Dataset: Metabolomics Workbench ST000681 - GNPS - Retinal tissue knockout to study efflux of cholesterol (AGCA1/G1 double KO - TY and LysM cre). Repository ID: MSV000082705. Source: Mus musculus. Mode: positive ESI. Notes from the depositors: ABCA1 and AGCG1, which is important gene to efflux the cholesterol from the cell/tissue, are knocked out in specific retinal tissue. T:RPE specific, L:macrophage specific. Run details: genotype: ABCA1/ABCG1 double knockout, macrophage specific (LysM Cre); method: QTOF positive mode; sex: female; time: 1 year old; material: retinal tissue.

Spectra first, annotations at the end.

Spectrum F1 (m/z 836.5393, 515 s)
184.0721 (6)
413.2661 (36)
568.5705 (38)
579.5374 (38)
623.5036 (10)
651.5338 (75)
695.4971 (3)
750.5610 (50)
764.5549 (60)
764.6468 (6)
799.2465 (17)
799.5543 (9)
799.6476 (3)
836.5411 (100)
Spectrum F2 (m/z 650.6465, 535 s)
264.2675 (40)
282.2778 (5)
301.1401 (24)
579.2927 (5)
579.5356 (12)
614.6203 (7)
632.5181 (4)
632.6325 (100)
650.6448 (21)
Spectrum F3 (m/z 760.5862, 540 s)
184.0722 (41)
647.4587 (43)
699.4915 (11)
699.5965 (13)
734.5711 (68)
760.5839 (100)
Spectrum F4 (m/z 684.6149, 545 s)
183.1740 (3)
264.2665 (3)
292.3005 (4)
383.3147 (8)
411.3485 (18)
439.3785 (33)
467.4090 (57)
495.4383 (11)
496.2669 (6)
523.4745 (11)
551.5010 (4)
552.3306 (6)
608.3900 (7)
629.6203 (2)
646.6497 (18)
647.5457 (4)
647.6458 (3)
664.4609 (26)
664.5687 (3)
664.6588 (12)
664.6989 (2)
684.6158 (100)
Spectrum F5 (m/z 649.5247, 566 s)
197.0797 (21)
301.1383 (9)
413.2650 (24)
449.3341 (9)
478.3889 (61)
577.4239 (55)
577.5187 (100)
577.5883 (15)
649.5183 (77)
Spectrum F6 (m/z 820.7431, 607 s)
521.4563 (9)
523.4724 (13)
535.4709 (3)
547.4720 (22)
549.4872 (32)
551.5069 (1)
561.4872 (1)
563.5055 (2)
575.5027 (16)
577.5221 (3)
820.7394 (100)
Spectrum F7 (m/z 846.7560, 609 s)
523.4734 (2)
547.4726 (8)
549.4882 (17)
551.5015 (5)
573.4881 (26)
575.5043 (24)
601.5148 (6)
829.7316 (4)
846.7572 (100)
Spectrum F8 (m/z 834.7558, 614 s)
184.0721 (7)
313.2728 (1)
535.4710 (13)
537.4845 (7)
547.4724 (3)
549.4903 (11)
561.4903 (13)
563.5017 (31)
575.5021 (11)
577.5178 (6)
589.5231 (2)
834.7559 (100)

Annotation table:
F1 (836.5393): PS 40:6, C46H78NO10P, [M+H]+; phosphatidylserine by its class-specific fragments.
Peak assignments: 836.5411 = C46H79NO10P+ precursor; 764.5549 = C44H79NO7P+ (C2O3 lost); 695.4971 = C40H72O7P+ (C6H7NO3 lost)
F2 (650.6465): Lipid: Cer 18:1;O2/24:0 (C42H83NO3, [M+H]+).
Peak assignments: 650.6448 = C42H84NO3+ precursor; 632.6325 = C42H82NO2+ (H2O lost); 614.6203 = C42H80NO+ (2 H2O lost); 282.2778 = C18H36NO+; 264.2675 = C18H34N+
F3 (760.5862): Lipid: PC 34:1 (C42H82NO8P, [M+H]+).
Peak assignments: 760.5839 = C42H83NO8P+ precursor; 734.5711 = C40H81NO8P+ (C2H2 lost); 184.0722 = C5H15NO4P+
F4 (684.6149): [M+NH4]+ of TG 38:0, C41H78O6 (rule-based lipid annotation).
Peak assignments: 684.6158 = C41H82NO6+ precursor; 551.5010 = C35H67O4+ (C6H15NO2 lost); 523.4745 = C33H63O4+ (C8H19NO2 lost); 495.4383 = C31H59O4+ (C10H23NO2 lost); 467.4090 = C29H55O4+; 439.3785 = C27H51O4+; 411.3485 = C25H47O4+; 383.3147 = C23H43O4+; 292.3005 = C20H38N+; 264.2665 = C18H34N+; 183.1740 = C12H23O+
F5 (649.5247): Not annotated.
F6 (820.7431): [M+NH4]+ of TG 48:2, C51H94O6 (rule-based lipid annotation).
Peak assignments: 820.7394 = C51H98NO6+ precursor; 577.5221 = C37H69O4+; 575.5027 = C37H67O4+; 563.5055 = C36H67O4+; 561.4872 = C36H65O4+; 549.4872 = C35H65O4+; 547.4720 = C35H63O4+; 535.4709 = C34H63O4+; 523.4724 = C33H63O4+; 521.4563 = C33H61O4+
F7 (846.7560): [M+NH4]+ of TG 50:3, C53H96O6 (rule-based lipid annotation). Only the total of carbons and double bonds is known.
Peak assignments: 846.7572 = C53H100NO6+ precursor; 829.7316 = C53H97O6+ (NH3 lost); 601.5148 = C39H69O4+; 575.5043 = C37H67O4+; 573.4881 = C37H65O4+; 551.5015 = C35H67O4+; 549.4882 = C35H65O4+; 547.4726 = C35H63O4+; 523.4734 = C33H63O4+
F8 (834.7558): Lipid: TG 49:2 (C52H96O6, [M+NH4]+).
Peak assignments: 834.7559 = C52H100NO6+ precursor; 577.5178 = C37H69O4+; 575.5021 = C37H67O4+; 563.5017 = C36H67O4+; 561.4903 = C36H65O4+; 549.4903 = C35H65O4+; 547.4724 = C35H63O4+; 537.4845 = C34H65O4+; 535.4710 = C34H63O4+; 313.2728 = C19H37O3+
